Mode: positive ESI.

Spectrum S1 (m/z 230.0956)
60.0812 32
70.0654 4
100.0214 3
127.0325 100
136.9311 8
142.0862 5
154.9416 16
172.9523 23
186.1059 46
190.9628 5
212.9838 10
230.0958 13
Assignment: C9H16N3O2S, [M]+: Ergothioneine or an isomer (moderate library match). C(c1c[nH]c(=S)[nH]1)C(C(=O)O)[N+](C)(C)C. Belongs to Organic acids and derivatives > Carboxylic acids and derivatives. Retention 18 s.
Peak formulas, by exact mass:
  m/z 230.0958 C9H16N3O2S+ precursor
  m/z 186.1059 C8H16N3S+ (loss of CO2)
  m/z 127.0325 C5H7N2S+
  m/z 60.0812 C3H10N+

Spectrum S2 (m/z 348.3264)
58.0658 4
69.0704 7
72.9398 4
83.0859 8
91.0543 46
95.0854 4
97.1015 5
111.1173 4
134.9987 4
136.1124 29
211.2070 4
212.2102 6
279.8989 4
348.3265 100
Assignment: The ion is C23H42NO+. Retention 348 s.
Peak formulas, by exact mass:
  m/z 348.3265 C23H42NO+ precursor
  m/z 136.1124 C9H14N+
  m/z 111.1173 C8H15+
  m/z 97.1015 C7H13+
  m/z 95.0854 C7H11+
  m/z 91.0543 C7H7+
  m/z 83.0859 C6H11+
  m/z 69.0704 C5H9+
  m/z 58.0658 C3H8N+

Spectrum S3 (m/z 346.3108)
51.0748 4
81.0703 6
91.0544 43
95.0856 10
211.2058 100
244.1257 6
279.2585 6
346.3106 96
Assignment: Ion C23H40NO+, likely [M]+ of C23H40NO; structure open. Class: Benzene and substituted derivatives. Retention 349 s.
Ranked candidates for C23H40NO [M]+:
  CCCCCCCCCCC(=O)CCC[N+](C)(C)Cc1ccccc1 (in silico), p=0.17
  none of these, p=0.83
Peak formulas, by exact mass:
  m/z 346.3106 C23H40NO+ precursor
  m/z 211.2058 C14H27O+
  m/z 95.0856 C7H11+
  m/z 91.0544 C7H7+
  m/z 81.0703 C6H9+

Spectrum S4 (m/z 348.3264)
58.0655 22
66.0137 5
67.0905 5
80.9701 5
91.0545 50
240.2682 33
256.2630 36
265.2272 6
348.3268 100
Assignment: The ion is C23H42NO+. Class: Benzene and substituted derivatives. Retention 383 s.
Peak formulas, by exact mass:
  m/z 348.3268 C23H42NO+ precursor
  m/z 256.2630 C16H34NO+ (loss of C7H8)
  m/z 240.2682 C16H34N+
  m/z 91.0545 C7H7+
  m/z 58.0655 C3H8N+

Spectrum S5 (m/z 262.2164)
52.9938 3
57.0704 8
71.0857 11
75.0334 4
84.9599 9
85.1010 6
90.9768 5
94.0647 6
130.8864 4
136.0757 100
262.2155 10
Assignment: Tentative composition C17H28NO+. Retention 403 s.
Peak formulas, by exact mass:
  m/z 262.2155 C17H28NO+ precursor
  m/z 136.0757 C8H10NO+
  m/z 94.0647 C6H8N+
  m/z 85.1010 C6H13+
  m/z 71.0857 C5H11+
  m/z 57.0704 C4H9+

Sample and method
Source: Mus musculus
MS platform: Q Exactive
Preparation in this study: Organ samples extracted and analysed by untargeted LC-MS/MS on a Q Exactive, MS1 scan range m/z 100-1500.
Sample: material: heart; sex: female
Study: ABX 3D Mouse Plates 22-28
